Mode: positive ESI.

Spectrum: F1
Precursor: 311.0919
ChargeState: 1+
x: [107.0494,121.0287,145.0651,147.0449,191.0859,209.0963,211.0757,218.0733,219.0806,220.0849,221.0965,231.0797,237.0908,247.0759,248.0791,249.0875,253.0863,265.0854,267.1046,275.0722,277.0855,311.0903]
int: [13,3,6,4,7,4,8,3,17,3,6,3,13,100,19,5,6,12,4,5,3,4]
label: ["C7H7O+",null,"C10H9O+","C9H7O2+","C15H11+","C15H13O+","C14H11O2+",null,"C16H11O+ (loss of C2H4O4)",null,"C16H13O+ (loss of C2H2O4)",null,"C16H13O2+ (loss of C2H2O3)","C17H11O2+ (loss of CH2O2 + H2O)",null,null,"C16H13O3+ (loss of C2H2O2)",null,null,null,null,"C18H15O5+ (precursor)"]
-> Likely formula C18H14O5 ([M+H]+, ion C18H15O5+). Confidence 0.88. Eluted at 211 s.

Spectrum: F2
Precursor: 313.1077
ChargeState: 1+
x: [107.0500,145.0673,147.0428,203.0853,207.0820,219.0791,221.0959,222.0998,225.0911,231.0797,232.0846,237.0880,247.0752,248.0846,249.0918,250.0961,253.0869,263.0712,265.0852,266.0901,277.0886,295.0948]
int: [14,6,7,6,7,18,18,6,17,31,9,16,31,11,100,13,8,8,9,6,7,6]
label: ["C7H7O+",null,null,"C16H11+",null,null,"C16H13O+ (loss of C2H4O4)",null,"C15H13O2+ (loss of C3H4O3)",null,null,null,"C17H11O2+ (loss of CH6O3)","C17H12O2+•","C17H13O2+ (loss of CH2O2 + H2O)",null,"C16H13O3+ (loss of C2H4O2)","C17H11O3+ (loss of CH6O2)",null,null,null,null]
-> Likely formula C18H16O5 ([M+H]+, ion C18H17O5+). Confidence 0.93. Eluted at 218 s.

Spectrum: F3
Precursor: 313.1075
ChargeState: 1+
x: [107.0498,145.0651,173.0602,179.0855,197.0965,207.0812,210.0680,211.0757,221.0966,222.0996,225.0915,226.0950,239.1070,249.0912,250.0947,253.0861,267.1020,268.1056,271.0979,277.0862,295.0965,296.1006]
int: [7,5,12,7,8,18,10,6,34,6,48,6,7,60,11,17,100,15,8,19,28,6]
label: ["C7H7O+","C10H9O+","C11H9O2+","C14H11+","C14H13O+","C15H11O+","C14H10O2+•","C14H11O2+","C16H13O+ (loss of C2H4O4)",null,"C15H13O2+ (loss of C3H4O3)",null,"C16H15O2+ (loss of C2H2O3)","C17H13O2+ (loss of CH2O2 + H2O)",null,"C16H13O3+ (loss of C2H4O2)","C17H15O3+ (loss of CH2O2)",null,"C16H15O4+ (loss of C2H2O)","C18H13O3+ (loss of 2 H2O)","C18H15O4+ (loss of H2O)",null]
-> Ion formula C18H17O5+; adduct and structure open. Confidence 1.00. Eluted at 221 s.

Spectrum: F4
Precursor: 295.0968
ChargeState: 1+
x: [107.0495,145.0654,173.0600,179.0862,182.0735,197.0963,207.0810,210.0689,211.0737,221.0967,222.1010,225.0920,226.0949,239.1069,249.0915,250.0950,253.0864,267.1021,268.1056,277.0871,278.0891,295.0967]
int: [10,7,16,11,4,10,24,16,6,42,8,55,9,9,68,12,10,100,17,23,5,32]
label: ["C7H7O+","C10H9O+","C11H9O2+","C14H11+",null,"C14H13O+ (loss of C4H2O3)","C15H11O+ (loss of C3H4O3)","C14H10O2+•",null,"C16H13O+ (loss of C2H2O3)",null,"C15H13O2+ (loss of C3H2O2)",null,"C16H15O2+ (loss of C2O2)","C17H13O2+ (loss of CH2O2)",null,"C16H13O3+ (loss of C2H2O)","C17H15O3+ (loss of CO)",null,"C18H13O3+ (loss of H2O)",null,"C18H15O4+ (precursor)"]
-> Ion formula C18H15O4+; adduct and structure open. Confidence 1.00. Eluted at 222 s.

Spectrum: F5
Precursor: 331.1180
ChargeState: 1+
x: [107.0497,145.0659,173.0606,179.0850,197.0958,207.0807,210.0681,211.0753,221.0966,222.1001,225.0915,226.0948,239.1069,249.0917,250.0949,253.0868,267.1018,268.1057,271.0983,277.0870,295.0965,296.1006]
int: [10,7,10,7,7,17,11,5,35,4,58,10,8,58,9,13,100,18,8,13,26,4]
label: ["C7H7O+","C10H9O+","C11H9O2+","C14H11+","C14H13O+","C15H11O+","C14H10O2+•","C14H11O2+","C16H13O+",null,"C15H13O2+",null,"C16H15O2+ (loss of C2H4O4)","C17H13O2+ (loss of CH6O4)",null,"C16H13O3+ (loss of C2H6O3)","C17H15O3+ (loss of CH2O2 + H2O)",null,null,"C18H13O3+ (loss of 3 H2O)","C18H15O4+ (loss of 2 H2O)",null]
-> Likely formula C18H18O6 ([M+H]+, ion C18H19O6+). Confidence 1.00. Eluted at 224 s.

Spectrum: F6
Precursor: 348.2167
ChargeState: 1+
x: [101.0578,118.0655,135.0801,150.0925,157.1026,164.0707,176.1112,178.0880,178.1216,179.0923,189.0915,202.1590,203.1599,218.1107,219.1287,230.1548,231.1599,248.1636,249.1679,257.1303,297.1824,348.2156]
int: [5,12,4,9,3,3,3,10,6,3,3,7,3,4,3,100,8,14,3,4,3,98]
label: [null,"C8H8N+","C9H11O+","C9H12NO+",null,null,null,null,null,null,null,"C14H20N+",null,null,null,"C15H20NO+",null,null,null,null,null,"C20H30NO4+ (precursor)"]
-> Ion formula C20H30NO4+; adduct and structure open. Confidence 0.97. Eluted at 230 s.

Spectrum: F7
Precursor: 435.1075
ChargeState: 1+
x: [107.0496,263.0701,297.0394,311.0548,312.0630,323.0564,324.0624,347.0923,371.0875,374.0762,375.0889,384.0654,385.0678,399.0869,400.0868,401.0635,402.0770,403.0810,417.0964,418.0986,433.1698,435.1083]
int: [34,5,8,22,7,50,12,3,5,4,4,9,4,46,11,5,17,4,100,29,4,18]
label: ["C7H7O+","C17H11O3+","C16H9O6+","C17H11O6+",null,"C18H11O6+",null,null,null,null,null,null,null,"C24H15O6+ (loss of 2 H2O)",null,null,null,null,"C24H17O7+ (loss of H2O)",null,null,"C24H19O8+ (precursor)"]
-> Likely formula C24H18O8 ([M+H]+, ion C24H19O8+). Confidence 0.93. Eluted at 244 s.

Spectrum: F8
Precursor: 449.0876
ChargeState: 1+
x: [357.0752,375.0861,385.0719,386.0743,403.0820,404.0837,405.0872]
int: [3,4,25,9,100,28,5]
label: [null,null,"C23H13O6+ (loss of CH2O2 + H2O)",null,"C23H15O7+ (loss of CH2O2)",null,null]
-> Likely formula C24H16O9 ([M+H]+, ion C24H17O9+). Confidence 0.97. Eluted at 245 s.
Possible structures for C24H16O9 [M+H]+ (probability): 4% CC(C(=O)O)c1c(O)cc2c(c1C(=O)O)C1(OC(=O)c3ccccc31)c1ccc(O)cc1O2; 4% 11-O-Demethyl-6-deoxypradinone I, Cc1cc2c(c(O)c1C(=O)O)-c1c(cc3c(c1O)C(=O)c1cc(O)cc(O)c1C3=O)CC2O; 4% CC(C(=O)O)c1ccc2c(c1C(=O)O)C(=O)OC21c2ccc(O)cc2Oc2cc(O)ccc21; 88% other

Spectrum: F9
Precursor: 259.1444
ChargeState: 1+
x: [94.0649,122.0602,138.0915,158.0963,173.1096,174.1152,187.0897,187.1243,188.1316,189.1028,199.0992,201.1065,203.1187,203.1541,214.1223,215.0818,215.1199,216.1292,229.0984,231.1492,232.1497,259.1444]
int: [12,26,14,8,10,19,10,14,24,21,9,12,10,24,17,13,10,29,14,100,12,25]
label: ["C6H8N+","C7H8NO+","C8H12NO+","C11H12N+",null,"C11H14N2+•",null,"C12H15N2+ (loss of C3H4O2)","C12H16N2+•","C11H13N2O+ (loss of C4H6O)",null,null,"C12H15N2O+ (loss of C3H4O)","C13H19N2+ (loss of C2O2)","C14H16NO+ (loss of CH3NO)","C12H11N2O2+ (loss of C3H8)",null,null,"C13H13N2O2+ (loss of C2H6)","C14H19N2O+ (loss of CO)",null,"C15H19N2O2+ (precursor)"]
-> Likely formula C15H18N2O2 ([M+H]+, ion C15H19N2O2+). Confidence 0.78. Eluted at 276 s.
Possible structures for C15H18N2O2 [M+H]+ (probability): 14% CCC1=C(C)C(=O)NC1=Cc1[nH]c(C=O)c(C)c1C; 86% other

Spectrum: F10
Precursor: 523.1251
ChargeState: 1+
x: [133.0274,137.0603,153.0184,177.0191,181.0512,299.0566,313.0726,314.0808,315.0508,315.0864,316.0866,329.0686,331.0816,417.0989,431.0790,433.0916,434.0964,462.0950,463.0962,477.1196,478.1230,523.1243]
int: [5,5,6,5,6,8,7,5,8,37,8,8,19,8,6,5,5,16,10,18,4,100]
label: [null,"C8H9O2+","C7H5O4+","C9H5O4+",null,"C16H11O6+",null,null,"C16H11O7+","C17H15O6+",null,null,"C17H15O7+","C24H17O7+",null,"C24H17O8+ (loss of C3H6O3)",null,"C25H18O9+•",null,"C26H21O9+ (loss of CH2O2)",null,"C27H23O11+ (precursor)"]
-> Likely formula C27H22O11 ([M+H]+, ion C27H23O11+). Confidence 0.92. Eluted at 298 s.

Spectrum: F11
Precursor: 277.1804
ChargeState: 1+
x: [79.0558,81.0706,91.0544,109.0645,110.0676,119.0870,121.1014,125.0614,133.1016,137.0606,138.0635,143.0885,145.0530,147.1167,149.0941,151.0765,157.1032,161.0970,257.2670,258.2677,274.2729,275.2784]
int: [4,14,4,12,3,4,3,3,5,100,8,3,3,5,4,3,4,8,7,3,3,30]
label: [null,"C6H9+",null,"C7H9O+",null,null,null,null,"C10H13+","C8H9O2+",null,null,null,"C11H15+",null,null,null,"C11H13O+",null,null,null,null]
-> Ion formula C17H25O3+; adduct and structure open. Confidence 1.00. Eluted at 314 s.

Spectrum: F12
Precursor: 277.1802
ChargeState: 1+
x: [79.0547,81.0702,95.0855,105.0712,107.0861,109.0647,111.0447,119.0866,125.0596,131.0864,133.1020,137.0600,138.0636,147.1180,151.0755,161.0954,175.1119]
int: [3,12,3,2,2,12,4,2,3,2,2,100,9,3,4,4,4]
label: [null,"C6H9+",null,null,null,"C7H9O+",null,null,null,null,null,"C8H9O2+",null,null,null,null,null]
-> Ion formula C17H25O3+; adduct and structure open. Confidence 1.00. Eluted at 360 s.

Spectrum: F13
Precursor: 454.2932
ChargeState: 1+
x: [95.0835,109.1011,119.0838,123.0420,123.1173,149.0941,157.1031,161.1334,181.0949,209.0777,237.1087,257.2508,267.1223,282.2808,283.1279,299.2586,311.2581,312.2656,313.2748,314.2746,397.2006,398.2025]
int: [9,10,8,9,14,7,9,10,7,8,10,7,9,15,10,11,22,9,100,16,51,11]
label: [null,"C8H13+",null,null,"C9H15+",null,null,"C12H17+",null,null,null,null,null,"C18H36NO+",null,"C18H35O3+","C19H35O3+",null,"C19H37O3+",null,null,null]
-> Lipid: LPE 16:0 (C21H44NO7P, [M+H]+). Eluted at 379 s.

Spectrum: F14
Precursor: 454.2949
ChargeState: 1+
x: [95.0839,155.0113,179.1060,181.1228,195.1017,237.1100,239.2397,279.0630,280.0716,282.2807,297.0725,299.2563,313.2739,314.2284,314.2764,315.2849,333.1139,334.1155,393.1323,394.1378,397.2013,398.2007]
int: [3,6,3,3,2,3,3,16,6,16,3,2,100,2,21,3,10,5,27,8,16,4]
label: [null,"C3H8O5P+",null,null,null,null,null,null,null,"C18H36NO+",null,null,"C19H37O3+",null,null,null,null,null,null,null,null,null]
-> [M+H]+ of LPE 16:0, C21H44NO7P (rule-based lipid annotation). The spectrum gives chain length, not branching or attachment site. Eluted at 385 s.

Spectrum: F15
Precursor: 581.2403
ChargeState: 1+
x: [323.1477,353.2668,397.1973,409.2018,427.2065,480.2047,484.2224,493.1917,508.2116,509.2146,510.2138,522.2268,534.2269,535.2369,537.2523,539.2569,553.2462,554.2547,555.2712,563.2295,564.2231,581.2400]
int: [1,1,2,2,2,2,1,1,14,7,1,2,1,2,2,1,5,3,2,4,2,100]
label: [null,null,"C31H25+",null,null,"C30H28N2O4+•","C29H30N3O4+ (loss of C4H3NO2)",null,null,null,null,null,null,"C32H31N4O4+ (loss of CH2O2)","C32H33N4O4+ (loss of CO2)",null,"C32H33N4O5+ (loss of CO)",null,null,"C33H31N4O5+ (loss of H2O)",null,"C33H33N4O6+ (precursor)"]
-> Ion formula C33H33N4O6+; adduct and structure open. Confidence 0.91. Eluted at 386 s.
Possible structures for C33H32N4O6 [M+H]+ (probability): 13% CCC1=C(C)c2cc3nc(cc4[nH]c(c5c6[nH]c(cc1n2)c(C)c6OC(=O)C5=O)C(CCC(=O)O)C4C)C(C)=C3C1CO1 (in silico); 6% CCC1=C(C)c2cc3nc(cc4[nH]c(c5c6[nH]c(cc1n2)c(C)c6C(=O)OC5=O)C(CCC(=O)O)C4C)C(C)=C3C(C)=O; 81% other

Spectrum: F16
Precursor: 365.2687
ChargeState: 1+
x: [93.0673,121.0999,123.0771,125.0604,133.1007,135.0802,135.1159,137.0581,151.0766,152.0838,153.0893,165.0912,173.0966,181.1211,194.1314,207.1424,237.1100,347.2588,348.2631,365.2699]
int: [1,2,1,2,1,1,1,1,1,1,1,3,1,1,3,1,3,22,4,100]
label: [null,null,null,"C7H9O2+","C10H13+","C9H11O+",null,null,"C9H11O2+",null,null,"C10H13O2+","C12H13O+",null,"C12H18O2+•",null,null,"C22H35O3+ (loss of H2O)",null,"C22H37O4+ (precursor)"]
-> Likely formula C22H36O4 ([M+H]+, ion C22H37O4+). Confidence 0.92. Eluted at 396 s.

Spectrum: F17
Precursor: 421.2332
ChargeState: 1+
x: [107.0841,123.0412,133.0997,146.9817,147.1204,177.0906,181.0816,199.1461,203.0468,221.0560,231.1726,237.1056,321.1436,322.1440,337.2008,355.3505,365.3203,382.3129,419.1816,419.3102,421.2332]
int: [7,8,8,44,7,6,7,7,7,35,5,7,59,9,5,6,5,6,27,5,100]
label: [null,null,null,"C2H5NaO4P+",null,"C11H13O2+",null,null,null,"C6H15NaO5P+",null,null,"C12H27NaO6P+",null,null,null,null,null,null,null,"C18H39NaO7P+ (precursor)"]
-> Likely formula C18H39O7P ([M+Na]+, ion C18H39NaO7P+). Likely class: Organic phosphoric acids and derivatives. Confidence 0.91. Eluted at 401 s.
Possible structures for C18H39O7P [M+Na]+ (probability): 16% Tri(butoxyethyl)phosphate, CCCCOCCOP(=O)(OCCOCCCC)OCCOCCCC; 84% other

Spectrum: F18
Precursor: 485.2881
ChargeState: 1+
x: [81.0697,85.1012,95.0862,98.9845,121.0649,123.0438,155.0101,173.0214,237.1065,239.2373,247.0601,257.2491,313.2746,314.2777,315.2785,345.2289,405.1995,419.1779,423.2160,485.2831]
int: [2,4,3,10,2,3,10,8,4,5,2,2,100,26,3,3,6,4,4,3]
label: [null,null,null,null,null,null,"C3H8O5P+","C3H10O6P+",null,"C16H31O+",null,null,"C19H37O3+",null,null,null,null,null,null,"C22H46O9P+ (precursor)"]
-> [M+H]+ of C22H45O9P. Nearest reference: LPG 16:0; the fit is partial. The spectrum gives chain length, not branching or attachment site. Eluted at 403 s.

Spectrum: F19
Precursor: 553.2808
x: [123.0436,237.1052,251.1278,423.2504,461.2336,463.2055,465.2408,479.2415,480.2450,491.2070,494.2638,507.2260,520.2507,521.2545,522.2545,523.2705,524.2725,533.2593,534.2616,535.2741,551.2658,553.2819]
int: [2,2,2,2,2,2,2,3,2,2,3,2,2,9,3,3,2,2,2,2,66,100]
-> Unassigned. Eluted at 407 s.

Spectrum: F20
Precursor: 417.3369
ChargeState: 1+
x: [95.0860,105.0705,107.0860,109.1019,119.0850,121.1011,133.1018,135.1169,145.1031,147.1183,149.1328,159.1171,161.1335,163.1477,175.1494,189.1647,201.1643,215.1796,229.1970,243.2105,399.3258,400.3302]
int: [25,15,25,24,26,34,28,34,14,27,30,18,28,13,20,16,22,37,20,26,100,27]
label: ["C7H11+","C8H9+","C8H11+","C8H13+","C9H11+","C9H13+","C10H13+","C10H15+",null,null,"C11H17+","C12H15+","C12H17+","C12H19+","C13H19+","C14H21+","C15H21+","C16H23+",null,"C18H27+","C27H43O2+ (loss of H2O)",null]
-> Ion formula C27H45O3+; adduct and structure open. Likely class: Steroids and steroid derivatives. Confidence 1.00. Eluted at 416 s.

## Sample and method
Source: Ceratotherium simum simum
MS platform: maXis
Preparation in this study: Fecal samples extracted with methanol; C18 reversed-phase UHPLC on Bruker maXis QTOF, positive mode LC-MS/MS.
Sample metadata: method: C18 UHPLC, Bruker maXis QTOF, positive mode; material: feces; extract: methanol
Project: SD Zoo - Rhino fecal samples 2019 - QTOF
